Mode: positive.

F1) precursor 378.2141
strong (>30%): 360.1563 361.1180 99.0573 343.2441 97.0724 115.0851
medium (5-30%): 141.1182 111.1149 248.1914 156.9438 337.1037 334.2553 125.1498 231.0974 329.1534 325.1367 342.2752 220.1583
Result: No confident match or formula. RT = 34 s

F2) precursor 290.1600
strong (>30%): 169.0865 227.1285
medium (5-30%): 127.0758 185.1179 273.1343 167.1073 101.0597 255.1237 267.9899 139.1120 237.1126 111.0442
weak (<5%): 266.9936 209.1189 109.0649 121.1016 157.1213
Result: The ion is C13H24NO6+. Estimated probability 0.99. RT = 36 s.
Peaks: 273.1343: C13H21O6+ (NH3 lost); 255.1237: C13H19O5+ (H2O + NH3 lost); 237.1126: C13H17O4+ (2 H2O + NH3 lost); 227.1285: C12H19O4+ (CH5NO2 lost); 185.1179: C10H17O3+; 169.0865: C9H13O3+; 167.1073: C10H15O2+; 139.1120: C9H15O+; 127.0758: C7H11O2+; 111.0442: C6H7O2+; 101.0597: C5H9O2+

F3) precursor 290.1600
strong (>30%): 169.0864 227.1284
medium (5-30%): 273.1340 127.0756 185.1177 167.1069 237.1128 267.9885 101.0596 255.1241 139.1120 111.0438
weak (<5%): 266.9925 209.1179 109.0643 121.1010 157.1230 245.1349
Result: The ion is C13H24NO6+. Estimated probability 0.99. RT = 47 s.
Peaks: 273.1340: C13H21O6+ (NH3 lost); 255.1241: C13H19O5+ (H2O + NH3 lost); 237.1128: C13H17O4+ (2 H2O + NH3 lost); 227.1284: C12H19O4+ (CH5NO2 lost); 185.1177: C10H17O3+; 169.0864: C9H13O3+; 167.1069: C10H15O2+; 139.1120: C9H15O+; 127.0756: C7H11O2+; 111.0438: C6H7O2+; 101.0596: C5H9O2+

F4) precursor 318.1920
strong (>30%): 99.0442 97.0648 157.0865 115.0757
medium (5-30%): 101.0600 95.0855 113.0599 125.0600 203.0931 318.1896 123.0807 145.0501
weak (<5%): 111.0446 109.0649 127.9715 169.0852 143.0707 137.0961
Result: C15H28NO6+; most likely C15H24O6 as [M+NH4]+. No structure assigned. Estimated probability 0.93. RT = 54 s.
Peaks: 318.1896: C15H28NO6+ precursor; 157.0865: C8H13O3+; 145.0501: C6H9O4+; 125.0600: C7H9O2+; 123.0807: C8H11O+; 115.0757: C6H11O2+; 113.0599: C6H9O2+; 111.0446: C6H7O2+; 109.0649: C7H9O+; 101.0600: C5H9O2+; 99.0442: C5H7O2+; 97.0648: C6H9O+; 95.0855: C7H11+

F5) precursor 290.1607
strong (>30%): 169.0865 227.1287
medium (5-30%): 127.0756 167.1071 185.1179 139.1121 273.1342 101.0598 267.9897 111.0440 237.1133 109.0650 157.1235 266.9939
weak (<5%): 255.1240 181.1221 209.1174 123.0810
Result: The ion is C13H24NO6+. Estimated probability 0.99. RT = 59 s.
Peaks: 273.1342: C13H21O6+ (NH3 lost); 255.1240: C13H19O5+ (H2O + NH3 lost); 237.1133: C13H17O4+ (2 H2O + NH3 lost); 227.1287: C12H19O4+ (CH5NO2 lost); 185.1179: C10H17O3+; 169.0865: C9H13O3+; 167.1071: C10H15O2+; 157.1235: C9H17O2+; 139.1121: C9H15O+; 127.0756: C7H11O2+; 111.0440: C6H7O2+; 109.0650: C7H9O+; 101.0598: C5H9O2+

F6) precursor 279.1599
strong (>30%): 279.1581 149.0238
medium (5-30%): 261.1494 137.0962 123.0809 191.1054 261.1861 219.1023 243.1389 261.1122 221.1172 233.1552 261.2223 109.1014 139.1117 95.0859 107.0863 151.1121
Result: C16H23O4+; most likely C16H22O4 as [M+H]+. No structure assigned. Estimated probability 1.00. RT = 67 s.
Peaks: 279.1581: C16H23O4+ precursor; 261.1494: C16H21O3+ (H2O lost); 243.1389: C16H19O2+ (2 H2O lost); 233.1552: C15H21O2+ (CH2O2 lost); 221.1172: C13H17O3+ (C3H6O lost); 219.1023: C13H15O3+ (C3H8O lost); 151.1121: C10H15O+; 149.0238: C8H5O3+; 139.1117: C9H15O+; 137.0962: C9H13O+; 123.0809: C8H11O+; 109.1014: C8H13+; 107.0863: C8H11+; 95.0859: C7H11+
Chance of each structure for C16H22O4 [M+H]+: 0.17 Dibutyl phthalate, CCCCOC(=O)c1ccccc1C(=O)OCCCC; 0.04 Octyl hydrogen phthalate, CCCCCCCCOC(=O)c1ccccc1C(=O)O; 0.79 other

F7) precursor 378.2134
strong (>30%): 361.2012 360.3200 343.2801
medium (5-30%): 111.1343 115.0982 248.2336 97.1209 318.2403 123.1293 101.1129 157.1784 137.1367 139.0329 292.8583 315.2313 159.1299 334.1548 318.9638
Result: Unknown. RT = 71 s

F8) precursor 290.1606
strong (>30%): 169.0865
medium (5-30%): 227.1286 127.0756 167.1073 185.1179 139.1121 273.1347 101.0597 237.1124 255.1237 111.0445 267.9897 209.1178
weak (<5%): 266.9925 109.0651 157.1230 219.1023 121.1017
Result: The ion is C13H24NO6+. Estimated probability 0.99. RT = 72 s.
Peaks: 273.1347: C13H21O6+ (NH3 lost); 255.1237: C13H19O5+ (H2O + NH3 lost); 237.1124: C13H17O4+ (2 H2O + NH3 lost); 227.1286: C12H19O4+ (CH5NO2 lost); 209.1178: C12H17O3+ (CH7NO3 lost); 185.1179: C10H17O3+; 169.0865: C9H13O3+; 167.1073: C10H15O2+; 139.1121: C9H15O+; 127.0756: C7H11O2+; 111.0445: C6H7O2+; 109.0651: C7H9O+; 101.0597: C5H9O2+

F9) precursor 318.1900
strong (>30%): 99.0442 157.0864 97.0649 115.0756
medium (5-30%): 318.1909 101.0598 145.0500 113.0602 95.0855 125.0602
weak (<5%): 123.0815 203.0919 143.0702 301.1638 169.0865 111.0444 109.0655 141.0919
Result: C15H28NO6+; most likely C15H24O6 as [M+NH4]+. No structure assigned. Estimated probability 0.93. RT = 77 s.
Peaks: 318.1909: C15H28NO6+ precursor; 203.0919: C9H15O5+; 169.0865: C9H13O3+; 157.0864: C8H13O3+; 145.0500: C6H9O4+; 143.0702: C7H11O3+; 125.0602: C7H9O2+; 123.0815: C8H11O+; 115.0756: C6H11O2+; 113.0602: C6H9O2+; 111.0444: C6H7O2+; 101.0598: C5H9O2+; 99.0442: C5H7O2+; 97.0649: C6H9O+; 95.0855: C7H11+

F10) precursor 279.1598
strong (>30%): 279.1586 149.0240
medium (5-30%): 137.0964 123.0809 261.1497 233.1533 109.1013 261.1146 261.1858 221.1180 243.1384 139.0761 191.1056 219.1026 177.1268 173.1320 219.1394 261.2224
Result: The ion is C16H23O4+. Estimated probability 1.00. RT = 80 s.
Peaks: 279.1586: C16H23O4+ precursor; 261.1497: C16H21O3+ (H2O lost); 243.1384: C16H19O2+ (2 H2O lost); 221.1180: C13H17O3+ (C3H6O lost); 219.1394: C14H19O2+ (C2H4O2 lost); 219.1026: C13H15O3+ (C3H8O lost); 149.0240: C8H5O3+; 139.0761: C8H11O2+; 137.0964: C9H13O+; 123.0809: C8H11O+; 109.1013: C8H13+
Chance of each structure for C16H22O4 [M+H]+: 0.04 CC12CC3OC(=O)C4(C)CCCC(C)(C1CC(=O)O2)C34; 0.04 Dibutyl phthalate, CCCCOC(=O)c1ccccc1C(=O)OCCCC; 0.03 COC1C=C(CCC2(C)C(C)=CC(=O)CC2C)C(=O)O1; 0.89 other

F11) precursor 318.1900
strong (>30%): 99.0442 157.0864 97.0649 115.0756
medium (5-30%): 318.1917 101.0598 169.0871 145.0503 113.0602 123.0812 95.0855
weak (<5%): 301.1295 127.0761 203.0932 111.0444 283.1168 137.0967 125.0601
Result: C15H28NO6+; most likely C15H24O6 as [M+NH4]+. No structure assigned. Estimated probability 0.93. RT = 91 s.
Peaks: 318.1917: C15H28NO6+ precursor; 169.0871: C9H13O3+; 157.0864: C8H13O3+; 145.0503: C6H9O4+; 127.0761: C7H11O2+; 123.0812: C8H11O+; 115.0756: C6H11O2+; 113.0602: C6H9O2+; 111.0444: C6H7O2+; 101.0598: C5H9O2+; 99.0442: C5H7O2+; 97.0649: C6H9O+; 95.0855: C7H11+

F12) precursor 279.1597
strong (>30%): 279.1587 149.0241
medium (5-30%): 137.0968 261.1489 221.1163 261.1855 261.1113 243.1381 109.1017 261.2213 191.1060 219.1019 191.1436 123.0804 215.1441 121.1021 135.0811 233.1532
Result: C16H23O4+; most likely C16H22O4 as [M+H]+. No structure assigned. Estimated probability 0.84. RT = 92 s.
Peaks: 279.1587: C16H23O4+ precursor; 261.1489: C16H21O3+ (H2O lost); 243.1381: C16H19O2+ (2 H2O lost); 219.1019: C13H15O3+ (C3H8O lost); 215.1441: C15H19O+ (CH2O2 + H2O lost); 191.1436: C13H19O+ (C3H4O3 lost); 149.0241: C8H5O3+; 137.0968: C9H13O+; 135.0811: C9H11O+; 123.0804: C8H11O+; 121.1021: C9H13+; 109.1017: C8H13+

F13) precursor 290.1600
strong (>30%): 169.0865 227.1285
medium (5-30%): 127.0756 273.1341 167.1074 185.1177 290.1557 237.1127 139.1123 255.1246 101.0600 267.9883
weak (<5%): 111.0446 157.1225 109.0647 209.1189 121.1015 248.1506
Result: C13H24NO6+; most likely C13H20O6 as [M+NH4]+. No structure assigned. Estimated probability 0.91. RT = 96 s.
Peaks: 273.1341: C13H21O6+ (NH3 lost); 237.1127: C13H17O4+ (2 H2O + NH3 lost); 227.1285: C12H19O4+ (CH5NO2 lost); 185.1177: C10H17O3+; 169.0865: C9H13O3+; 167.1074: C10H15O2+; 139.1123: C9H15O+; 127.0756: C7H11O2+; 111.0446: C6H7O2+; 101.0600: C5H9O2+
Chance of each structure for C13H20O6 [M+NH4]+: 0.05 6,8-dioxotridecanedioic acid, O=C(O)CCCCC(=O)CC(=O)CCCCC(=O)O; 0.03 CCC1CC(=O)OC(C)CC(=O)OC(C)CC(=O)O1; 0.03 CC(C)(CC(=O)CC(=O)CC(C)(C)C(=O)O)C(=O)O (in silico); 0.89 other

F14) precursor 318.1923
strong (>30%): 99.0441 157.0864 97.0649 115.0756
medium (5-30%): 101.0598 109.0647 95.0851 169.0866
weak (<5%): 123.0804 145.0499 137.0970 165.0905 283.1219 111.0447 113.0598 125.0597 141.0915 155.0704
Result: C15H28NO6+; most likely C15H24O6 as [M+NH4]+. No structure assigned. Estimated probability 0.93. RT = 103 s.
Peaks: 169.0866: C9H13O3+; 157.0864: C8H13O3+; 145.0499: C6H9O4+; 137.0970: C9H13O+; 123.0804: C8H11O+; 115.0756: C6H11O2+; 111.0447: C6H7O2+; 109.0647: C7H9O+; 101.0598: C5H9O2+; 99.0441: C5H7O2+; 97.0649: C6H9O+; 95.0851: C7H11+

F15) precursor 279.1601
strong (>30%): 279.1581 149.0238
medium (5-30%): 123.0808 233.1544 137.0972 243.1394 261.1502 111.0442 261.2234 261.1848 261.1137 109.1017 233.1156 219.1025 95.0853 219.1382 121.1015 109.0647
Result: The ion is C16H23O4+. Estimated probability 1.00. RT = 105 s.
Peaks: 279.1581: C16H23O4+ precursor; 261.1502: C16H21O3+ (H2O lost); 243.1394: C16H19O2+ (2 H2O lost); 233.1544: C15H21O2+ (CH2O2 lost); 219.1382: C14H19O2+ (C2H4O2 lost); 219.1025: C13H15O3+ (C3H8O lost); 149.0238: C8H5O3+; 137.0972: C9H13O+; 123.0808: C8H11O+; 121.1015: C9H13+; 111.0442: C6H7O2+; 109.1017: C8H13+; 109.0647: C7H9O+; 95.0853: C7H11+

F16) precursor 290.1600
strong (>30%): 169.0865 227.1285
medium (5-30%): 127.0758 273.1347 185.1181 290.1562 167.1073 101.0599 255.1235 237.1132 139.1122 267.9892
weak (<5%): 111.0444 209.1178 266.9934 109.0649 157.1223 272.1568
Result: The ion is C13H24NO6+. Estimated probability 0.99. RT = 111 s.
Peaks: 273.1347: C13H21O6+ (NH3 lost); 255.1235: C13H19O5+ (H2O + NH3 lost); 237.1132: C13H17O4+ (2 H2O + NH3 lost); 227.1285: C12H19O4+ (CH5NO2 lost); 209.1178: C12H17O3+ (CH7NO3 lost); 185.1181: C10H17O3+; 169.0865: C9H13O3+; 167.1073: C10H15O2+; 139.1122: C9H15O+; 127.0758: C7H11O2+; 111.0444: C6H7O2+; 101.0599: C5H9O2+

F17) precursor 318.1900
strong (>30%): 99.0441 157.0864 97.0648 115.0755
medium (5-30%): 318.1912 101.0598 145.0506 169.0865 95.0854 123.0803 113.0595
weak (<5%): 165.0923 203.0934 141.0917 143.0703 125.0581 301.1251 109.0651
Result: C15H28NO6+; most likely C15H24O6 as [M+NH4]+. No structure assigned. Estimated probability 0.93. RT = 115 s.
Peaks: 318.1912: C15H28NO6+ precursor; 169.0865: C9H13O3+; 165.0923: C10H13O2+; 157.0864: C8H13O3+; 145.0506: C6H9O4+; 141.0917: C8H13O2+; 123.0803: C8H11O+; 115.0755: C6H11O2+; 113.0595: C6H9O2+; 101.0598: C5H9O2+; 99.0441: C5H7O2+; 97.0648: C6H9O+; 95.0854: C7H11+

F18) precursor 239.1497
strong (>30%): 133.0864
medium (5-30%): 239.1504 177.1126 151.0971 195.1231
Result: C10H22O6, seen as [M+H]+; assigned to pentaethylene glycol, OCCOCCOCCOCCOCCO. Class: Organooxygen compounds. Estimated probability 0.93. RT = 144 s.
Peaks: 239.1504: C10H23O6+ precursor; 195.1231: C8H19O5+ (C2H4O lost); 177.1126: C8H17O4+ (C2H6O2 lost); 151.0971: C6H15O4+ (C4H8O2 lost); 133.0864: C6H13O3+
Chance of each structure for C10H22O6 [M+H]+: 0.93 pentaethylene glycol, OCCOCCOCCOCCOCCO; 0.07 other

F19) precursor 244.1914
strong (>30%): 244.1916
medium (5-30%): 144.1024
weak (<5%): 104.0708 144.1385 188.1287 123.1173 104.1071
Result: C13H26NO3+; most likely C13H25NO3 as [M+H]+. No structure assigned. Estimated probability 0.95. RT = 210 s.
Peaks: 244.1916: C13H26NO3+ precursor; 188.1287: C9H18NO3+ (C4H8 lost); 144.1385: C8H18NO+; 144.1024: C7H14NO2+; 104.0708: C4H10NO2+
Chance of each structure for C13H25NO3 [M+H]+: 0.13 CC(=O)OCCN1C(C)(C)CC(O)CC1(C)C (in silico); 0.06 CC1(C)CC(O)CC(C)(C)N1CCCC(=O)O; 0.81 other

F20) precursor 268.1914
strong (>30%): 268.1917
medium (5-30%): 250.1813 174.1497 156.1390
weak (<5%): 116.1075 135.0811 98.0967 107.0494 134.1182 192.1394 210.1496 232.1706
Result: C15H26NO3+; most likely C15H25NO3 as [M+H]+. No structure assigned. Estimated probability 0.99. RT = 212 s.
Peaks: 268.1917: C15H26NO3+ precursor; 250.1813: C15H24NO2+ (H2O lost); 174.1497: C9H20NO2+ (C6H6O lost); 156.1390: C9H18NO+; 135.0811: C9H11O+; 116.1075: C6H14NO+; 98.0967: C6H12N+
Chance of each structure for C15H25NO3 [M+H]+: 0.14 CC(O)CN(CC(C)O)CC(C)Oc1ccccc1 (in silico); 0.05 CC(O)CN(CC(C)O)C(C)COc1ccccc1 (in silico); 0.81 other

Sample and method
Organism: Homo sapiens
MS platform: LTQ Velos ETD
Method: lipidomics LC-MS/MS positive mode
Clinical group: reference population (no known metabolic disease)
Material: cerebrospinal fluid
Study: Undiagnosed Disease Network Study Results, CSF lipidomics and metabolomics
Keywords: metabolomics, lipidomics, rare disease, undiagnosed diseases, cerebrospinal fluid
